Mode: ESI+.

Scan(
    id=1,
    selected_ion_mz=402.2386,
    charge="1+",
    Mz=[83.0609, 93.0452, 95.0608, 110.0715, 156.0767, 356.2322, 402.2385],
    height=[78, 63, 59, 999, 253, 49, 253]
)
Likely formula C22H31N3O4 ([M+H]+, ion C22H32N3O4+). (p = 0.93). Energy setting: 27.5.
Peak formulas, by exact mass: 402.2385 precursor | 156.0767 C6H10N3O2+ | 110.0715 C5H8N3+ | 95.0608 C5H7N2+ | 93.0452 C5H5N2+ | 83.0609 C4H7N2+
Structure candidates for C22H31N3O4 [M+H]+, most likely first: CCC=CCC1C(=O)C=CC1CCCCCC(=O)NC(Cc1cnc[nH]1)C(=O)O (in silico) (0.19) | not listed (0.81)

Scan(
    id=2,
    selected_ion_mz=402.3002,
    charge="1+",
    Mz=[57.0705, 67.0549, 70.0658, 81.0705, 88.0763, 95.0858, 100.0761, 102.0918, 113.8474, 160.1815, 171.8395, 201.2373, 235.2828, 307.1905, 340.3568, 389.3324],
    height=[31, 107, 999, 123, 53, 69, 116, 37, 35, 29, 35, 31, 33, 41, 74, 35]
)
Ion formula C25H40NO3+; adduct and structure open. (p = 0.98). Energy setting: 27.5.
Peak formulas, by exact mass: 100.0761 C5H10NO+ | 95.0858 C7H11+ | 88.0763 C4H10NO+ | 81.0705 C6H9+ | 70.0658 C4H8N+ | 67.0549 C5H7+

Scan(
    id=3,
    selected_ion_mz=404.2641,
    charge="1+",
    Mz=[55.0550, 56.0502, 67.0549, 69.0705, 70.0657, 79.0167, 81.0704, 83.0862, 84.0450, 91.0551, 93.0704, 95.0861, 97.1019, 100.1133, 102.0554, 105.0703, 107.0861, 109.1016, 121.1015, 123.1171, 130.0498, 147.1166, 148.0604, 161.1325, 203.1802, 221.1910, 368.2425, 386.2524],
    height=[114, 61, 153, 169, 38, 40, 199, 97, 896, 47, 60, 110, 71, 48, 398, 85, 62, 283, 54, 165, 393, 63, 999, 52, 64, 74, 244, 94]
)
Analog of 3-hydroxylauroyl glutamic acid (CCCCCCCCCC(O)CC(=O)NC(CCC(=O)O)C(=O)O); mass difference +58.0419, +C3H6O. So [M+H]+ of C20H37NO7. The formula is firmer than the structure. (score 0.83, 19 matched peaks). Energy setting: 27.5.
Peak formulas, by exact mass: 221.1910 C15H25O+ | 148.0604 C5H10NO4+ | 130.0498 C5H8NO3+ | 123.1171 C9H15+ | 121.1015 C9H13+ | 109.1016 C8H13+ | 107.0861 C8H11+ | 102.0554 C4H8NO2+ | 97.1019 C7H13+ | 95.0861 C7H11+ | 93.0704 C7H9+ | 84.0450 C4H6NO+ | 83.0862 C6H11+ | 81.0704 C6H9+ | 69.0705 C5H9+ | 67.0549 C5H7+ | 56.0502 C3H6N+ | 55.0550 C4H7+

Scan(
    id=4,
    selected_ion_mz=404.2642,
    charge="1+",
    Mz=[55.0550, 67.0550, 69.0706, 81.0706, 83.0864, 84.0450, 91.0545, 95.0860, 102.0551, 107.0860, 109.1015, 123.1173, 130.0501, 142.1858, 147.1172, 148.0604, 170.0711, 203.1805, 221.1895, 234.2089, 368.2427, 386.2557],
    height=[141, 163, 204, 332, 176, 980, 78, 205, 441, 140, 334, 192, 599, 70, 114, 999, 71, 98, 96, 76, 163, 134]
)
Likely formula C20H37NO7 ([M+H]+, ion C20H38NO7+). (p = 0.99). Energy setting: 27.5.
Peak formulas, by exact mass: 386.2557 C20H36NO6+ (H2O lost) | 203.1805 C15H23+ | 148.0604 C5H10NO4+ | 147.1172 C11H15+ | 130.0501 C5H8NO3+ | 123.1173 C9H15+ | 109.1015 C8H13+ | 107.0860 C8H11+ | 102.0551 C4H8NO2+ | 95.0860 C7H11+ | 91.0545 C7H7+ | 84.0450 C4H6NO+ | 83.0864 C6H11+ | 81.0706 C6H9+ | 69.0706 C5H9+ | 67.0550 C5H7+ | 55.0550 C4H7+
Structure candidates for C20H37NO7 [M+H]+, most likely first: O=C(O)CCC(NC(=O)CC(O)CCCCCCCCCCCCO)C(=O)O (in silico) (0.05) | CCCC(O)CCCCCCCCC(O)CC(=O)NC(CCC(=O)O)C(=O)O (in silico) (0.04) | 2-(14,15-dihydroxypentadecanoylamino)pentanedioic acid, O=C(O)CCC(NC(=O)CCCCCCCCCCCCC(O)CO)C(=O)O (0.04) | not listed (0.87)

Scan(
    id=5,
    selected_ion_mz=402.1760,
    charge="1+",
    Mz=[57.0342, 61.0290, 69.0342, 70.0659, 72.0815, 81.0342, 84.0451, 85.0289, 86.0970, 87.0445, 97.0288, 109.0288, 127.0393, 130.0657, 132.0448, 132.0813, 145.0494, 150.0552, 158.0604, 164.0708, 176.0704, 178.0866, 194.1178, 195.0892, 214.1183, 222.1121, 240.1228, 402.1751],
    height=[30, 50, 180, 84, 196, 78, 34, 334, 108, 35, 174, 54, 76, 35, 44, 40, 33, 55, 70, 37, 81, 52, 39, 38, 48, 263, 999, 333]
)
Likely formula C18H27NO9 ([M+H]+, ion C18H28NO9+). (p = 0.92). Energy setting: 27.5.
Peak formulas, by exact mass: 402.1751 precursor | 240.1228 C12H18NO4+ | 222.1121 C12H16NO3+ | 178.0866 C10H12NO2+ | 176.0704 C10H10NO2+ | 158.0604 C10H8NO+ | 150.0552 C8H8NO2+ | 132.0813 C9H10N+ | 132.0448 C8H6NO+ | 127.0393 C6H7O3+ | 109.0288 C6H5O2+ | 97.0288 C5H5O2+ | 86.0970 C5H12N+ | 85.0289 C4H5O2+ | 81.0342 C5H5O+ | 72.0815 C4H10N+ | 70.0659 C4H8N+ | 69.0342 C4H5O+ | 61.0290 C2H5O2+

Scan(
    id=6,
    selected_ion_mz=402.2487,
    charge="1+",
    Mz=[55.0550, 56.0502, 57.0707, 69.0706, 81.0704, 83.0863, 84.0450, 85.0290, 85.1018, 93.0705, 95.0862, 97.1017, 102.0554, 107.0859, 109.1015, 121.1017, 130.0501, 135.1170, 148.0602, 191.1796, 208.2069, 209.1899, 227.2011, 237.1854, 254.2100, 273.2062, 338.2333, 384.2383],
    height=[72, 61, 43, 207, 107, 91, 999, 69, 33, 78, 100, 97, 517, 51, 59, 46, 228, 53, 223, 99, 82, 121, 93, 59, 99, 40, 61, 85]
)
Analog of 3-hydroxytetradecanoyl glutamic acid (CCCCCCCCCCCC(O)CC(=O)NC(CCC(=O)O)C(=O)O); mass difference +27.9949, +CO. That gives C20H35NO7 ([M+H]+). The formula is firmer than the structure. Energy setting: 27.5.
Peak formulas, by exact mass: 384.2383 C20H34NO6+ (H2O lost) | 338.2333 C19H32NO4+ (CH2O2 + H2O lost) | 237.1854 C15H25O2+ | 209.1899 C14H25O+ | 191.1796 C14H23+ | 148.0602 C5H10NO4+ | 135.1170 C10H15+ | 130.0501 C5H8NO3+ | 121.1017 C9H13+ | 109.1015 C8H13+ | 107.0859 C8H11+ | 102.0554 C4H8NO2+ | 97.1017 C7H13+ | 95.0862 C7H11+ | 93.0705 C7H9+ | 85.1018 C6H13+ | 85.0290 C4H5O2+ | 84.0450 C4H6NO+ | 83.0863 C6H11+ | 81.0704 C6H9+ | 69.0706 C5H9+ | 57.0707 C4H9+ | 56.0502 C3H6N+ | 55.0550 C4H7+

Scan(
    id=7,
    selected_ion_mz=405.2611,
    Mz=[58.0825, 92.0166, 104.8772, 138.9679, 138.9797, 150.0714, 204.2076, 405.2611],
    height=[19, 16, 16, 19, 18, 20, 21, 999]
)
No annotation. Energy setting: 27.5.

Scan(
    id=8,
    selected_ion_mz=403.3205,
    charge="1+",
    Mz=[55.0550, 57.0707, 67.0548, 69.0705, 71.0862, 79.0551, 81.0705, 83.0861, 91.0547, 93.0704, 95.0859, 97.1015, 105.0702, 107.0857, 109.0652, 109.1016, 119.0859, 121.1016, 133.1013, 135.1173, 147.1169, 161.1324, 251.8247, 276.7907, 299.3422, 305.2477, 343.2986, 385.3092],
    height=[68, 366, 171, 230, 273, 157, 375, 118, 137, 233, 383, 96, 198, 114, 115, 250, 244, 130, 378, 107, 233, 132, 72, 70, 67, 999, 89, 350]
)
Ion formula C26H43O3+; adduct and structure open. (p = 0.99). Energy setting: 27.5.
Peak formulas, by exact mass: 305.2477 C20H33O2+ (C6H10O lost) | 161.1324 C12H17+ | 147.1169 C11H15+ | 135.1173 C10H15+ | 133.1013 C10H13+ | 121.1016 C9H13+ | 119.0859 C9H11+ | 109.1016 C8H13+ | 109.0652 C7H9O+ | 107.0857 C8H11+ | 105.0702 C8H9+ | 97.1015 C7H13+ | 95.0859 C7H11+ | 93.0704 C7H9+ | 91.0547 C7H7+ | 83.0861 C6H11+ | 81.0705 C6H9+ | 79.0551 C6H7+ | 71.0862 C5H11+ | 69.0705 C5H9+ | 67.0548 C5H7+ | 57.0707 C4H9+ | 55.0550 C4H7+

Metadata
Study organism: Marchantia polymorpha
Instrument: Q Exactive
Data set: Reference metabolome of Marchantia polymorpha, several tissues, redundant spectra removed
